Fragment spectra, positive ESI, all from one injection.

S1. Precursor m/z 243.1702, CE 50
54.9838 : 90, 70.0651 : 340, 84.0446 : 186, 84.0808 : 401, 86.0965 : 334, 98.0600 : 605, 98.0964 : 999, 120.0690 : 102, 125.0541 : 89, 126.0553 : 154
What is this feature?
Ion formula C12H23N2O3+; adduct and structure open. RT = 10.8 min.
Annotated peaks: 126.0553 C6H8NO2+; 120.0690 C7H8N2+•; 98.0964 C6H12N+; 98.0600 C5H8NO+; 86.0965 C5H12N+; 84.0808 C5H10N+; 84.0446 C4H6NO+; 70.0651 C4H8N+

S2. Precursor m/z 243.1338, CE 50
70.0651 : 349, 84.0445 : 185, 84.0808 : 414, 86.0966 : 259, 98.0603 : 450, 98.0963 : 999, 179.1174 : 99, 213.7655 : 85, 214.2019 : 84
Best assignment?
Ion formula C11H19N2O4+; adduct and structure open. RT = 10.9 min.
Annotated peaks: 179.1174 C10H15N2O+; 98.0963 C6H12N+; 98.0603 C5H8NO+; 86.0966 C5H12N+; 84.0808 C5H10N+; 84.0445 C4H6NO+; 70.0651 C4H8N+

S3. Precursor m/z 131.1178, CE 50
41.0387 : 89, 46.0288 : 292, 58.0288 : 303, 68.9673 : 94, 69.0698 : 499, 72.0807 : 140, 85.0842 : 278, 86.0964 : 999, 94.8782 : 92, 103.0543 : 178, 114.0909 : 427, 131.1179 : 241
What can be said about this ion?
Ion C6H15N2O+, likely [M+H]+ of C6H14N2O; structure open. Likely class: Carboxylic acids and derivatives. RT = 10.8 min.
Annotated peaks: 131.1179 C6H15N2O+ precursor; 114.0909 C6H12NO+; 86.0964 C5H12N+; 72.0807 C4H10N+; 69.0698 C5H9+; 58.0288 C2H4NO+; 46.0288 CH4NO+; 41.0387 C3H5+
Structure candidates for C6H14N2O [M+H]+, most likely first: 0.45 N-(5-aminopentyl)formamide, NCCCCCNC=O; 0.55 none of these

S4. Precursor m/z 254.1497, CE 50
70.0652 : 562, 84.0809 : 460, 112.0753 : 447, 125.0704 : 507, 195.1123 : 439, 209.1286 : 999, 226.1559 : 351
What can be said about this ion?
Ion formula C12H20N3O3+; adduct and structure open. Likely class: Carboxylic acids and derivatives. RT = 10.8 min.
Annotated peaks: 226.1559 C11H20N3O2+; 209.1286 C11H17N2O2+; 195.1123 C10H15N2O2+; 125.0704 C6H9N2O+; 112.0753 C6H10NO+; 84.0809 C5H10N+; 70.0652 C4H8N+

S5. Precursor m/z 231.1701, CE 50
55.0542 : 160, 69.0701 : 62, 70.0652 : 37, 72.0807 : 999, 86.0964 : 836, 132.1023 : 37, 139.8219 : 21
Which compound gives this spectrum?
Neutral formula C11H22N2O3 ([M+H]+); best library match ValylIsoleucine, SMILES O=C(NC(C(=O)O)C(C)CC)C(N)C(C)C. Stereochemistry is not determined. Belongs to Organic acids and derivatives > Carboxylic acids and derivatives. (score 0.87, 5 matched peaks). RT = 10.8 min.
Annotated peaks: 132.1023 C6H14NO2+; 86.0964 C5H12N+; 72.0807 C4H10N+; 70.0652 C4H8N+; 55.0542 C4H7+

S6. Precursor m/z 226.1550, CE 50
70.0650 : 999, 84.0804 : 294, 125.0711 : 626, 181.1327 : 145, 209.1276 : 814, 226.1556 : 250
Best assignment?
Ion formula C11H20N3O2+; adduct and structure open. Likely class: Carboxylic acids and derivatives. RT = 10.9 min.
Annotated peaks: 226.1556 C11H20N3O2+ precursor; 209.1276 C11H17N2O2+; 181.1327 C10H17N2O+; 125.0711 C6H9N2O+; 84.0804 C5H10N+; 70.0650 C4H8N+

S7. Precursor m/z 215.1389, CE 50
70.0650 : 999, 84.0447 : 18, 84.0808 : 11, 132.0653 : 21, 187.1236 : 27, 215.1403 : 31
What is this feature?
Ion C10H19N2O3+, likely [M+H]+ of C10H18N2O3; structure open. Likely class: Carboxylic acids and derivatives. RT = 10.8 min.
Annotated peaks: 215.1403 C10H19N2O3+ precursor; 70.0650 C4H8N+
Structure candidates for C10H18N2O3 [M+H]+, most likely first: 0.23 H-Pro-Val-OH, CC(C)C(NC(=O)C1CCCN1)C(=O)O; 0.03 Valylproline, CC(C)C(N)C(=O)N1CCCC1C(=O)O; 0.74 none of these

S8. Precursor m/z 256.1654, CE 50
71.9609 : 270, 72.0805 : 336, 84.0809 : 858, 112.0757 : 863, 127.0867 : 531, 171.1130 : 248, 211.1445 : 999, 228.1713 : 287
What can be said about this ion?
Ion formula C12H22N3O3+; adduct and structure open. Likely class: Carboxylic acids and derivatives. RT = 10.8 min.
Annotated peaks: 228.1713 C11H22N3O2+; 211.1445 C11H19N2O2+; 171.1130 C8H15N2O2+; 127.0867 C6H11N2O+; 112.0757 C6H10NO+; 84.0809 C5H10N+; 72.0805 C4H10N+

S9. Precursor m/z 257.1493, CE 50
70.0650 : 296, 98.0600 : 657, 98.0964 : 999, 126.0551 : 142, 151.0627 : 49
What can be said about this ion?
Ion C12H21N2O4+, likely [M+H]+ of C12H20N2O4; structure open. Likely class: Carboxylic acids and derivatives. RT = 10.8 min.
Annotated peaks: 126.0551 C6H8NO2+; 98.0964 C6H12N+; 98.0600 C5H8NO+; 70.0650 C4H8N+

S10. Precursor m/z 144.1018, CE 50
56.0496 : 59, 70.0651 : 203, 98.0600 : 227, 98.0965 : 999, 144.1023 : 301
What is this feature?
Ion formula C7H14NO2+; adduct and structure open. Likely class: Carboxylic acids and derivatives. RT = 10.9 min.
Annotated peaks: 144.1023 C7H14NO2+ precursor; 98.0965 C6H12N+; 98.0600 C5H8NO+; 70.0651 C4H8N+; 56.0496 C3H6N+

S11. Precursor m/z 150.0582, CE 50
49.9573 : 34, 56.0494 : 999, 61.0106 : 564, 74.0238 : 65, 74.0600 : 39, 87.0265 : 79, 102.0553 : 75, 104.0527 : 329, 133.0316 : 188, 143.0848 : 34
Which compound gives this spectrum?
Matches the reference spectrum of Methionine. Formula C5H11NO2S, ion [M+H]+, structure C(N)(CCSC)C(=O)O. Compound class: Carboxylic acids and derivatives. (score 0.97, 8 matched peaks). RT = 10.8 min.
Annotated peaks: 133.0316 C5H9O2S+; 104.0527 C4H10NS+; 102.0553 C4H8NO2+; 87.0265 C4H7S+; 74.0600 C3H8NO+; 74.0238 C2H4NO2+; 61.0106 C2H5S+; 56.0494 C3H6N+

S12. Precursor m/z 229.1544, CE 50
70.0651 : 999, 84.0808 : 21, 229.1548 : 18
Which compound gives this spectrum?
Ion formula C11H21N2O3+; adduct and structure open. RT = 10.8 min.
Annotated peaks: 229.1548 C11H21N2O3+ precursor; 70.0651 C4H8N+

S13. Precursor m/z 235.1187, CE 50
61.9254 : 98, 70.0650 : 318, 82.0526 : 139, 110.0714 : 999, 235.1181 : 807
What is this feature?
Best structure, with high confidence: Cyclo(his-pro), O=C1C(Cc2cnc[nH]2)N=C(O)C2CCCN12 (C11H14N4O2, [M+H]+). Likely class: Carboxylic acids and derivatives. RT = 10.9 min.
Annotated peaks: 235.1181 C11H15N4O2+ precursor; 110.0714 C5H8N3+ histidine immonium; 70.0650 C4H8N+ pyrrolinium (proline/pyrrolidine immonium)
Structure candidates for C11H14N4O2 [M+H]+, most likely first: 0.96 Cyclo(his-pro), O=C1C(Cc2cnc[nH]2)N=C(O)C2CCCN12; 0.04 none of these

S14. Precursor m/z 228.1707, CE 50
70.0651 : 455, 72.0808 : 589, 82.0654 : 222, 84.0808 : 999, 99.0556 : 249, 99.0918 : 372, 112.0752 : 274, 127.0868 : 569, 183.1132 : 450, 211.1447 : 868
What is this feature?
Ion formula C11H22N3O2+; adduct and structure open. RT = 10.9 min.
Annotated peaks: 211.1447 C11H19N2O2+; 183.1132 C9H15N2O2+; 127.0868 C6H11N2O+; 112.0752 C6H10NO+; 99.0918 C5H11N2+; 99.0556 C4H7N2O+; 84.0808 C5H10N+; 82.0654 C5H8N+; 72.0808 C4H10N+; 70.0651 C4H8N+

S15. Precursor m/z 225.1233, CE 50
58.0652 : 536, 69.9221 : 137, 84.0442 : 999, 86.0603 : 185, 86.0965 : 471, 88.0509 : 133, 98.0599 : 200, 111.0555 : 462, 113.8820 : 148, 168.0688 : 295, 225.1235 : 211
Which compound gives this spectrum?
Ion formula C11H17N2O3+; adduct and structure open. RT = 10.9 min.
Annotated peaks: 225.1235 C11H17N2O3+ precursor; 111.0555 C5H7N2O+; 98.0599 C5H8NO+; 86.0965 C5H12N+; 86.0603 C4H8NO+; 84.0442 C4H6NO+; 58.0652 C3H8N+

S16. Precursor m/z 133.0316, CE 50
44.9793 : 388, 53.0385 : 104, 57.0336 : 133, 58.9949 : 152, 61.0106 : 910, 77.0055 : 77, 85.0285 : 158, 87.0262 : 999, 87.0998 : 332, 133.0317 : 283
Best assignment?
Ion formula C5H9O2S+; adduct and structure open. RT = 10.9 min.
Annotated peaks: 133.0317 C5H9O2S+ precursor; 87.0262 C4H7S+; 85.0285 C4H5O2+; 77.0055 C2H5OS+; 61.0106 C2H5S+; 58.9949 C2H3S+; 57.0336 C3H5O+; 53.0385 C4H5+; 44.9793 CHS+

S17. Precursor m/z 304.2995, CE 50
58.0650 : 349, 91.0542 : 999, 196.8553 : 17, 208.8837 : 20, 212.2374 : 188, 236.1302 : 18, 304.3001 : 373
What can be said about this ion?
Ion formula C21H38N+; adduct and structure open. Likely class: Benzene and substituted derivatives. RT = 10.8 min.
Annotated peaks: 304.3001 C21H38N+ precursor; 212.2374 C14H30N+; 91.0542 C7H7+; 58.0650 C3H8N+

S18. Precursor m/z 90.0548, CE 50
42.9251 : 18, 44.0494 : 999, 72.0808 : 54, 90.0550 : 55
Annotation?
Ion formula C3H8NO2+; adduct and structure open. RT = 10.8 min.
Annotated peaks: 90.0550 C3H8NO2+ precursor; 44.0494 C2H6N+
Structure candidates for C3H7NO2 [M+H]+, most likely first: 0.26 Alanine, CC(N)C(=O)O; 0.04 Sarcosine, CNCC(=O)O; 0.04 beta-Alanine, NCCC(=O)O; 0.66 none of these

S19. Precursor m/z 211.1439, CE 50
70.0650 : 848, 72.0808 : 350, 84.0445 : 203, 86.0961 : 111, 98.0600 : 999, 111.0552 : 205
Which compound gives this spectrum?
Ion formula C11H19N2O2+; adduct and structure open. Likely class: Carboxylic acids and derivatives. RT = 10.9 min.
Annotated peaks: 111.0552 C5H7N2O+; 98.0600 C5H8NO+; 86.0961 C5H12N+; 84.0445 C4H6NO+; 72.0808 C4H10N+; 70.0650 C4H8N+

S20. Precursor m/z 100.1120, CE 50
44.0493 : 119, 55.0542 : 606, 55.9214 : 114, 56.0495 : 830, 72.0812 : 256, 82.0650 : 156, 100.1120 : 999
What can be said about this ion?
Ion C6H14N+, likely [M+H]+ of C6H13N; structure open. RT = 10.8 min.
Annotated peaks: 100.1120 C6H14N+ precursor; 72.0812 C4H10N+; 56.0495 C3H6N+; 55.0542 C4H7+; 44.0493 C2H6N+
Structure candidates for C6H13N [M+H]+, most likely first: 0.28 Cyclohexylamine, NC1CCCCC1; 0.72 none of these

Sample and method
Instrument: Thermo Orbitrap Exploris 240
Run type: blank
Sample metadata: material: Bacterial cells
Dataset: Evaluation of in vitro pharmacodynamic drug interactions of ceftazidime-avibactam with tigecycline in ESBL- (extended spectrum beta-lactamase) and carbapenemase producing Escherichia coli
